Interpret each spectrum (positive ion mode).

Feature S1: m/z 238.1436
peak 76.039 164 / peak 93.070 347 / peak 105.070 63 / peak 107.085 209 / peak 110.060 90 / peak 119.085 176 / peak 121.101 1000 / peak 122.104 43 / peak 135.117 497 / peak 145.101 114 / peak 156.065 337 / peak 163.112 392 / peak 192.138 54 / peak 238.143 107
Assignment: Ion formula C13H20NO3+; adduct and structure open. Retention 167 s.
Assigned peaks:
m/z 238.143 C13H20NO3+ (precursor)
m/z 192.138 C12H18NO+ loss of CH2O2
m/z 163.112 C11H15O+ loss of C2H5NO2
m/z 156.065 C7H10NO3+ loss of C6H10
m/z 145.101 C11H13+ loss of C2H7NO3
m/z 135.117 C10H15+ loss of C3H5NO3
m/z 121.101 C9H13+ loss of C4H7NO3
m/z 119.085 C9H11+ loss of C4H9NO3
m/z 110.060 C6H8NO+ loss of C7H12O2
m/z 107.085 C8H11+ loss of C5H9NO3
m/z 105.070 C8H9+ loss of C5H11NO3
m/z 93.070 C7H9+ loss of C6H11NO3
m/z 76.039 C2H6NO2+ loss of C11H14O

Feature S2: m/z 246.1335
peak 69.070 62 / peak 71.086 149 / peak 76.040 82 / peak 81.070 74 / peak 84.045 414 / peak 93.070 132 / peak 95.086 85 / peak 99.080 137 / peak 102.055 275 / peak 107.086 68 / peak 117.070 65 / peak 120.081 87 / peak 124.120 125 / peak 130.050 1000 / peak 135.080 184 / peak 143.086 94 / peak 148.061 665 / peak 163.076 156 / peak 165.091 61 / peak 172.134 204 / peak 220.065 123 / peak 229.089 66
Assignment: C11H20NO5+; most likely C11H19NO5 as [M+H]+. No structure assigned. Retention 172 s.
Chance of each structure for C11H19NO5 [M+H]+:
Glu-C6:0, CCCCCC(=O)NC(CCC(=O)O)C(=O)O: 0.15
none of these: 0.85
Assigned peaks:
m/z 172.134 C9H18NO2+ loss of C2H2O3
m/z 165.091 C10H13O2+ loss of CH7NO3
m/z 163.076 C10H11O2+ loss of CH9NO3
m/z 148.061 C5H10NO4+ loss of C6H10O
m/z 135.080 C9H11O+ loss of C2H9NO4
m/z 130.050 C5H8NO3+ loss of C6H12O2
m/z 120.081 C8H10N+ loss of C3H10O5
m/z 117.070 C9H9+ loss of C2H11NO5
m/z 107.086 C8H11+ loss of C3H9NO5
m/z 102.055 C4H8NO2+ loss of C7H12O3
m/z 99.080 C6H11O+ loss of C5H9NO4
m/z 95.086 C7H11+ loss of C4H9NO5
m/z 93.070 C7H9+ loss of C4H11NO5
m/z 84.045 C4H6NO+ loss of C7H14O4
m/z 81.070 C6H9+ loss of C5H11NO5
m/z 76.040 C2H6NO2+ loss of C9H14O3
m/z 71.086 C5H11+ loss of C6H9NO5
m/z 69.070 C5H9+ loss of C6H11NO5

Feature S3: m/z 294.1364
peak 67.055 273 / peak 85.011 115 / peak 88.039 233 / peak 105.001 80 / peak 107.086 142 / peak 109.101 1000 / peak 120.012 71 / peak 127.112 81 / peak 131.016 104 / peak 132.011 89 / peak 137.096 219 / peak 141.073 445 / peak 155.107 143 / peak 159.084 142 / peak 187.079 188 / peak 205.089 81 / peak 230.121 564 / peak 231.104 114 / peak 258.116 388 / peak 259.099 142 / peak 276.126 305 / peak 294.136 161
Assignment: C12H24NO5S+; most likely C12H23NO5S as [M+H]+. No structure assigned. Retention 171 s.
Assigned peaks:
m/z 294.136 C12H24NO5S+ (precursor)
m/z 276.126 C12H22NO4S+ loss of H2O
m/z 258.116 C12H20NO3S+ loss of 2 H2O
m/z 231.104 C11H19O3S+ loss of CH5NO2
m/z 230.121 C11H20NO2S+ loss of CH2O2 + H2O
m/z 205.089 C9H17O3S+ loss of C3H7NO2
m/z 187.079 C9H15O2S+ loss of C3H9NO3
m/z 159.084 C8H15OS+ loss of C4H9NO4
m/z 155.107 C9H15O2+ loss of C3H9NO3S
m/z 141.073 C8H13S+ loss of C4H11NO5
m/z 137.096 C9H13O+ loss of C3H11NO4S
m/z 132.011 C4H6NO2S+ loss of C8H18O3
m/z 131.016 C5H7O2S+ loss of C7H17NO3
m/z 127.112 C8H15O+ loss of C4H9NO4S
m/z 120.012 C3H6NO2S+ loss of C9H18O3
m/z 109.101 C8H13+ loss of C4H11NO5S
m/z 107.086 C8H11+ loss of C4H13NO5S
m/z 105.001 C3H5O2S+ loss of C9H19NO3
m/z 88.039 C3H6NO2+
m/z 85.011 C4H5S+
m/z 67.055 C5H7+

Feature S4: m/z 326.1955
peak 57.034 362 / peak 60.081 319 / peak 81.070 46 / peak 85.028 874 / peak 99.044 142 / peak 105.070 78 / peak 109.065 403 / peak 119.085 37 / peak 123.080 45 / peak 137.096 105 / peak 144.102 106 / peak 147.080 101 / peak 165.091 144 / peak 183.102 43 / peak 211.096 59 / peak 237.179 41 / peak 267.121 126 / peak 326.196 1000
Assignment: CAR 10:3;O, C17H27NO5, [M+H]+; acylcarnitine by its class-specific fragments. Retention 168 s.
Assigned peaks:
m/z 326.196 C17H28NO5+ (precursor)
m/z 211.096 C11H15O4+ loss of C6H13NO
m/z 183.102 C10H15O3+ loss of C7H13NO2
m/z 165.091 C10H13O2+ loss of C7H15NO3
m/z 147.080 C10H11O+ loss of C7H17NO4
m/z 144.102 C7H14NO2+ loss of C10H14O3
m/z 137.096 C9H13O+ loss of C8H15NO4
m/z 123.080 C8H11O+
m/z 119.085 C9H11+
m/z 109.065 C7H9O+
m/z 105.070 C8H9+
m/z 99.044 C5H7O2+
m/z 85.028 C4H5O2+
m/z 81.070 C6H9+
m/z 60.081 C3H10N+
m/z 57.034 C3H5O+

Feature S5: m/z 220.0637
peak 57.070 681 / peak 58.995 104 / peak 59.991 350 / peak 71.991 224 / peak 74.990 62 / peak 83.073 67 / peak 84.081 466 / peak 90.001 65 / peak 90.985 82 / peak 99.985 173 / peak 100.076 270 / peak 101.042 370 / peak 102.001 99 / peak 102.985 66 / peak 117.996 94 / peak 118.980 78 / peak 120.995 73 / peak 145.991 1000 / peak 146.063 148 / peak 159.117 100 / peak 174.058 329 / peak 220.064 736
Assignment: C8H14NO4S+; most likely C8H13NO4S as [M+H]+. No structure assigned. Retention 169 s.
Assigned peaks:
m/z 220.064 C8H14NO4S+ (precursor)
m/z 174.058 C7H12NO2S+ loss of CH2O2
m/z 146.063 C6H12NOS+ loss of C2H2O3
m/z 145.991 C4H4NO3S+ loss of C4H10O
m/z 120.995 C3H5O3S+ loss of C5H9NO
m/z 118.980 C3H3O3S+ loss of C5H11NO
m/z 117.996 C3H4NO2S+ loss of C5H10O2
m/z 102.985 C3H3O2S+ loss of C5H11NO2
m/z 102.001 C3H4NOS+ loss of C5H10O3
m/z 101.042 C5H9S+ loss of C3H5NO4
m/z 100.076 C5H10NO+ loss of C3H4O3S
m/z 99.985 C3H2NOS+ loss of C5H12O3
m/z 90.985 C2H3O2S+ loss of C6H11NO2
m/z 90.001 C2H4NOS+ loss of C6H10O3
m/z 84.081 C5H10N+ loss of C3H4O4S
m/z 74.990 C2H3OS+ loss of C6H11NO3
m/z 71.991 C2H2NS+ loss of C6H12O4
m/z 59.991 CH2NS+ loss of C7H12O4
m/z 58.995 C2H3S+ loss of C6H11NO4
m/z 57.070 C4H9+ loss of C4H5NO4S

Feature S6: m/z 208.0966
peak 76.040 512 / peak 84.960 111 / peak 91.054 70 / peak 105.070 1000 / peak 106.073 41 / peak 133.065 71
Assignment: Level 2: Phenylpropionylglycine | C11H13NO3 | [M+H]+ | O=C(O)CNC(=O)CCc1ccccc1. Retention 171 s.
Assigned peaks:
m/z 133.065 C9H9O+ from *C(=O)CCc1ccccc1
m/z 105.070 C8H9+ from *CCc1ccccc1
m/z 91.054 C7H7+ benzyl/tropylium
m/z 76.040 C2H6NO2+ loss of C9H8O

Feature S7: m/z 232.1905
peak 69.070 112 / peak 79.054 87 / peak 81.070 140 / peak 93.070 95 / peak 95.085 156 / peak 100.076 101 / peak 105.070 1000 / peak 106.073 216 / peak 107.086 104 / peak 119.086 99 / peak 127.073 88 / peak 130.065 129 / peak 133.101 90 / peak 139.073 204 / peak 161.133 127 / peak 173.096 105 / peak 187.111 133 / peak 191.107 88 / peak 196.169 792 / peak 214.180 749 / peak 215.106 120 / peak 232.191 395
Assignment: C12H26NO3+; most likely C12H25NO3 as [M+H]+. No structure assigned. Retention 170 s.
Assigned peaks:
m/z 232.191 C12H26NO3+ (precursor)
m/z 214.180 C12H24NO2+ loss of H2O
m/z 196.169 C12H22NO+ loss of 2 H2O
m/z 161.133 C12H17+ loss of H9NO3
m/z 133.101 C10H13+ loss of C2H13NO3
m/z 119.086 C9H11+ loss of C3H15NO3
m/z 107.086 C8H11+ loss of C4H15NO3
m/z 105.070 C8H9+ loss of C4H17NO3
m/z 100.076 C5H10NO+ loss of C7H16O2
m/z 95.085 C7H11+ loss of C5H15NO3
m/z 93.070 C7H9+ loss of C5H17NO3
m/z 81.070 C6H9+ loss of C6H17NO3
m/z 79.054 C6H7+ loss of C6H19NO3
m/z 69.070 C5H9+ loss of C7H17NO3

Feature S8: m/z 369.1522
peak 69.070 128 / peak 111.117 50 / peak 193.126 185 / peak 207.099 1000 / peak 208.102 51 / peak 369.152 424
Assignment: C16H26NaO8+; most likely C16H26O8 as [M+Na]+. No structure assigned. Retention 169 s.
Assigned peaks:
m/z 369.152 C16H26NaO8+ (precursor)
m/z 207.099 C10H16NaO3+ loss of C6H10O5
m/z 111.117 C8H15+
m/z 69.070 C5H9+

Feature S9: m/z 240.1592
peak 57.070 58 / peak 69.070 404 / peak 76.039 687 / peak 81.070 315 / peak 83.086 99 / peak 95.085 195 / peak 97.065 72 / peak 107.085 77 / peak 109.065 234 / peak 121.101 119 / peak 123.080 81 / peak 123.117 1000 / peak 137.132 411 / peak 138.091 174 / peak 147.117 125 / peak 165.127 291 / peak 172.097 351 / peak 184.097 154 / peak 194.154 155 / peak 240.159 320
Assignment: C13H22NO3+; most likely C13H21NO3 as [M+H]+. No structure assigned. Retention 167 s.
Chance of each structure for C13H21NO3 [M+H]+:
CC(C)=CCCC(C)=CCC(=O)NCC(=O)O (in silico): 0.10
C=C(C)C(CC=C(C)C)CC(=O)NCC(=O)O (in silico): 0.04
none of these: 0.86
Assigned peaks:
m/z 240.159 C13H22NO3+ (precursor)
m/z 194.154 C12H20NO+ loss of CH2O2
m/z 184.097 C9H14NO3+ loss of C4H8
m/z 172.097 C8H14NO3+ loss of C5H8
m/z 165.127 C11H17O+ loss of C2H5NO2
m/z 147.117 C11H15+ loss of C2H7NO3
m/z 138.091 C8H12NO+ loss of C5H10O2
m/z 137.132 C10H17+ loss of C3H5NO3
m/z 123.117 C9H15+ loss of C4H7NO3
m/z 123.080 C8H11O+ loss of C5H11NO2
m/z 121.101 C9H13+ loss of C4H9NO3
m/z 109.065 C7H9O+ loss of C6H13NO2
m/z 107.085 C8H11+ loss of C5H11NO3
m/z 97.065 C6H9O+ loss of C7H13NO2
m/z 95.085 C7H11+ loss of C6H11NO3
m/z 83.086 C6H11+ loss of C7H11NO3
m/z 81.070 C6H9+ loss of C7H13NO3
m/z 76.039 C2H6NO2+ loss of C11H16O
m/z 69.070 C5H9+ loss of C8H13NO3
m/z 57.070 C4H9+ loss of C9H13NO3

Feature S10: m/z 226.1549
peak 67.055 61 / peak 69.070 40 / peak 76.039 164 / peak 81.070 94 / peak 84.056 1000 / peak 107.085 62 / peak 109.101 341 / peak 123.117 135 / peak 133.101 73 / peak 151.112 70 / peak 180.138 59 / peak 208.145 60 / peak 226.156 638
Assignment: Best ion formula, uncertain: C11H20N3O2+. Retention 169 s.
Assigned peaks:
m/z 226.156 C11H20N3O2+ (precursor)
m/z 208.145 C11H18N3O+ loss of H2O
m/z 151.112 C10H15O+ loss of CH5N3O
m/z 133.101 C10H13+ loss of CH7N3O2
m/z 123.117 C9H15+ loss of C2H5N3O2
m/z 109.101 C8H13+ loss of C3H7N3O2
m/z 107.085 C8H11+ loss of C3H9N3O2
m/z 84.056 C3H6N3+ loss of C8H14O2
m/z 81.070 C6H9+ loss of C5H11N3O2
m/z 76.039 C2H6NO2+ loss of C9H14N2
m/z 69.070 C5H9+ loss of C6H11N3O2
m/z 67.055 C5H7+ loss of C6H13N3O2

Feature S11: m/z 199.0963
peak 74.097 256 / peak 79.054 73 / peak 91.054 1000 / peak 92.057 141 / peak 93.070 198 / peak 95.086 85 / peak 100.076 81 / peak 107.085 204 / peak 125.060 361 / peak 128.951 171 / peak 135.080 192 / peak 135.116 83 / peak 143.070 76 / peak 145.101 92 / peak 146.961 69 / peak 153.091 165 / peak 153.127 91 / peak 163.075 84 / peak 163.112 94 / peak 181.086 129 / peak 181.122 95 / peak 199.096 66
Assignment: Ion formula C10H15O4+; adduct and structure open. Retention 167 s.
Assigned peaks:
m/z 199.096 C10H15O4+ (precursor)
m/z 181.086 C10H13O3+ loss of H2O
m/z 163.075 C10H11O2+ loss of 2 H2O
m/z 153.091 C9H13O2+ loss of CH2O2
m/z 143.070 C7H11O3+ loss of C3H4O
m/z 135.080 C9H11O+ loss of CH2O2 + H2O
m/z 125.060 C7H9O2+ loss of C3H6O2
m/z 107.085 C8H11+ loss of C2H4O4
m/z 95.086 C7H11+ loss of C3H4O4
m/z 93.070 C7H9+ loss of C3H6O4
m/z 91.054 C7H7+ loss of C3H8O4
m/z 79.054 C6H7+ loss of C4H8O4

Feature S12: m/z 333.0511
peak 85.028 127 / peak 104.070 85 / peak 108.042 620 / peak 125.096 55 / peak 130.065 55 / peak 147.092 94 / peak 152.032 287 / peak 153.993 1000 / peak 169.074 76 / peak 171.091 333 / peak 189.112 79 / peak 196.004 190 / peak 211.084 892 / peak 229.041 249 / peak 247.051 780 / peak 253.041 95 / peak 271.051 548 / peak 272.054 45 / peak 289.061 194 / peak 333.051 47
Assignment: C13H14N2NaO5S+; most likely C13H14N2O5S as [M+Na]+. No structure assigned. Retention 166 s.
Assigned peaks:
m/z 333.051 C13H14N2NaO5S+ (precursor)
m/z 289.061 C12H14N2NaO3S+ loss of CO2
m/z 271.051 C12H12N2NaO2S+ loss of CH2O3
m/z 253.041 C12H10N2NaOS+ loss of CH4O4
m/z 247.051 C10H12N2NaO2S+ loss of C3H2O3
m/z 229.041 C10H10N2NaOS+ loss of C3H4O4
m/z 211.084 C11H12N2NaO+ loss of C2H2O4S
m/z 171.091 C11H11N2+ loss of C2H3NaO5S
m/z 169.074 C9H10N2Na+ loss of C4H4O5S
m/z 153.993 C4H5NNaO2S+ loss of C9H9NO3
m/z 152.032 C5H7NNaO3+ loss of C8H7NO2S
m/z 147.092 C9H11N2+ loss of C4H3NaO5S
m/z 130.065 C9H8N+
m/z 108.042 C4H7NNaO+
m/z 104.070 C4H10NO2+
m/z 85.028 C4H5O2+

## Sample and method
Organism or sample type: Mus musculus
Instrument: Q Exactive
Study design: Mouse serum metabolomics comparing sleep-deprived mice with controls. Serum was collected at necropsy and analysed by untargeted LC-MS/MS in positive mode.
Extract: methanol-water (4:1)
Material: serum
Strain: C57BL/6N
Method: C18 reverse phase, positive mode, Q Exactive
Treatment: control (no sleep deprivation)
Health: healthy
Dataset: ONR Primary - plasma
Tags: sleep, GNPS, plasma, metabolomics
Repository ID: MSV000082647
